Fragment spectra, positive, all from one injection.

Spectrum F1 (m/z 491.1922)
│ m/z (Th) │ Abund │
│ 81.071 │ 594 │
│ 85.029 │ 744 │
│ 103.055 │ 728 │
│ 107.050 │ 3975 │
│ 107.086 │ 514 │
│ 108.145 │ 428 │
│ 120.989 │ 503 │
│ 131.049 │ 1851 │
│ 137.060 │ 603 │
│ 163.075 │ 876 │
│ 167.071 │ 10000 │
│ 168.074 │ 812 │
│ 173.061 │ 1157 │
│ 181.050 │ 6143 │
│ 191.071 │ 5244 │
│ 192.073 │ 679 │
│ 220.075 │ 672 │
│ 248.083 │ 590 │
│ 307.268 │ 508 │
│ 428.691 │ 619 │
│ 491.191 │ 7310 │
Assigned ions: 191.071 C11H11O3+, 181.050 C9H9O4+, 173.061 C11H9O2+, 167.071 C9H11O3+, 131.049 C9H7O+, 107.050 C7H7O+. Ion formula C25H31O10+; adduct and structure open. Eluted at 13.6 min.

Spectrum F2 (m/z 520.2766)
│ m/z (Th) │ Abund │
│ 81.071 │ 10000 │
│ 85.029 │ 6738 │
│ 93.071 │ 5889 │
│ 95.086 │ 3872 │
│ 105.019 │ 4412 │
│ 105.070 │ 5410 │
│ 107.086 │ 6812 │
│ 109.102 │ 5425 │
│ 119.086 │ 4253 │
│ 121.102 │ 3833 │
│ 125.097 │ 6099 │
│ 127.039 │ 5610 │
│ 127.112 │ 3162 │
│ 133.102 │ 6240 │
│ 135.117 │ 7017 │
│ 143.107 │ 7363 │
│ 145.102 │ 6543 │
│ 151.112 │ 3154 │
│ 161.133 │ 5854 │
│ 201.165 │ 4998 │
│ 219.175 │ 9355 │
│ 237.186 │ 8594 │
Fragment formulas: 237.186 C15H25O2+, 219.175 C15H23O+, 143.107 C8H15O2+, 135.117 C10H15+, 107.086 C8H11+, 81.071 C6H9+. Ion formula C24H42NO11+; adduct and structure open. Eluted at 13.6 min.

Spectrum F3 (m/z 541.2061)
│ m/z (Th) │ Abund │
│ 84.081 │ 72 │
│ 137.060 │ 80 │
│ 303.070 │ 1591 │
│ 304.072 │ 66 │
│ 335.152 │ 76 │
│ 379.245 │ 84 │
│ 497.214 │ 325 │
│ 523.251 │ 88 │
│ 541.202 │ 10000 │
No annotation. Eluted at 13.6 min.

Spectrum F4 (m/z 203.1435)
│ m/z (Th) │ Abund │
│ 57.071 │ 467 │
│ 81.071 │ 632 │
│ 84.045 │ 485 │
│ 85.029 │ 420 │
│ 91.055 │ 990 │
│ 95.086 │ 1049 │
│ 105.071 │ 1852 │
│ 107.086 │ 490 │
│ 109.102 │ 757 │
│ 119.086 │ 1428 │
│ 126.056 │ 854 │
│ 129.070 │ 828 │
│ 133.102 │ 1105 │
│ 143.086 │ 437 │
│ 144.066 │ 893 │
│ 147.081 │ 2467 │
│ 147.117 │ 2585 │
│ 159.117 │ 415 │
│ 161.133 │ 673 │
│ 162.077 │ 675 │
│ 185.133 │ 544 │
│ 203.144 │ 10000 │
Ion formula C14H19O+; adduct and structure open. Eluted at 13.6 min.

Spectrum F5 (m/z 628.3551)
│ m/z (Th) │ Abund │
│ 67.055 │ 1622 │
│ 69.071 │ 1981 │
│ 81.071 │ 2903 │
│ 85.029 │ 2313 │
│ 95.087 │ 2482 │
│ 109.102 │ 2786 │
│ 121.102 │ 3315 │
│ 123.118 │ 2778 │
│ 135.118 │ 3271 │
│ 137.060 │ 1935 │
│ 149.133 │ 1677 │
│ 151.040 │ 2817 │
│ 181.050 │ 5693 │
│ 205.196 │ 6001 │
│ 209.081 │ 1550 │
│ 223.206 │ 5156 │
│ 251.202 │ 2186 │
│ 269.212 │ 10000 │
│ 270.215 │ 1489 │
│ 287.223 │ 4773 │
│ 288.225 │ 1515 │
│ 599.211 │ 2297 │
Main product ions: 287.223 C16H31O4+, 269.212 C16H29O3+, 223.206 C15H27O+, 205.196 C15H25+, 181.050 C9H9O4+, 121.102 C9H13+. Likely formula C28H50O14 ([M+NH4]+, ion C28H54NO14+). Eluted at 13.6 min.
Candidates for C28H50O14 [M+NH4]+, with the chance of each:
  O=C(CCCCCCCCCCCCCCC(=O)OC1OC(CO)C(O)C(O)C1O)OC1OC(CO)C(O)C(O)C1O (in silico) (0.09)
  O=C(O)CCCCCCCCCCCCCCC(=O)OC1OC(CO)C(O)C(O)C1OC1OC(CO)C(O)C(O)C1O (in silico) (0.03)
  something else (0.88)

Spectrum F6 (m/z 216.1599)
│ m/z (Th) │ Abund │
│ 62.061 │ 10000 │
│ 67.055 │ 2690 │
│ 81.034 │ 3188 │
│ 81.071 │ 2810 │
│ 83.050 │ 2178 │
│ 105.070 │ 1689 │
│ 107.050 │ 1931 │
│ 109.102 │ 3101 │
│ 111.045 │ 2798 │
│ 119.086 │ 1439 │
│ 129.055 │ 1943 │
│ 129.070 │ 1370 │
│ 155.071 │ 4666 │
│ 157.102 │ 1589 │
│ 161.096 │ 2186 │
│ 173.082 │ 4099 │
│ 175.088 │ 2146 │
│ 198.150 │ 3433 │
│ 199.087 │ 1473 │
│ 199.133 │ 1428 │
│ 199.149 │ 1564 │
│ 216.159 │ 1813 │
Fragment formulas: 198.150 C11H20NO2+, 62.061 C2H8NO+. Likely formula C11H21NO3 ([M+H]+, ion C11H22NO3+). Eluted at 13.7 min.

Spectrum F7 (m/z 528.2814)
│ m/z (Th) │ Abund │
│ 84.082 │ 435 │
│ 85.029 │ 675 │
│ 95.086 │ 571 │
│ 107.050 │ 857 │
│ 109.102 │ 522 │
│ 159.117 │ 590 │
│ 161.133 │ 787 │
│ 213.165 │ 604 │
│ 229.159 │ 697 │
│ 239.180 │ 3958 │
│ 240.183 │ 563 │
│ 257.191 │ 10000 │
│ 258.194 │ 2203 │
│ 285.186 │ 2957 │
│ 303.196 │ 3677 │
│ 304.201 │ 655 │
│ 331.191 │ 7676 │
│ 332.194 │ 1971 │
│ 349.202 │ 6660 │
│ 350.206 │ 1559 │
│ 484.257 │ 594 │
Main product ions: 349.202 C20H29O5+, 331.191 C20H27O4+, 303.196 C19H27O3+, 285.186 C19H25O2+, 257.191 C18H25O+, 239.180 C18H23+. Likely formula C26H38O10 ([M+NH4]+, ion C26H42NO10+). Class: Prenol lipids. Eluted at 13.7 min.

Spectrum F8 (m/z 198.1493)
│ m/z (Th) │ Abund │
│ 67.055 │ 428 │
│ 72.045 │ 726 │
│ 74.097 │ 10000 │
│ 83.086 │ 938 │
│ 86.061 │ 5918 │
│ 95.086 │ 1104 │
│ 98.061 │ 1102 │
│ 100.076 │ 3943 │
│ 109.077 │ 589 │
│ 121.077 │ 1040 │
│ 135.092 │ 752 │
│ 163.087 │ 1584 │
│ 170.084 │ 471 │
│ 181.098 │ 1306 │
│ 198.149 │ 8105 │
Fragments: 100.076 C5H10NO+, 98.061 C5H8NO+, 95.086 C7H11+, 86.061 C4H8NO+, 83.086 C6H11+, 74.097 C4H12N+. Ion formula C11H20NO2+; adduct and structure open. Eluted at 13.7 min.

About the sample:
Organism: Cyrtopodium glutiniferum
Acquired on: Q Exactive Plus
Preparation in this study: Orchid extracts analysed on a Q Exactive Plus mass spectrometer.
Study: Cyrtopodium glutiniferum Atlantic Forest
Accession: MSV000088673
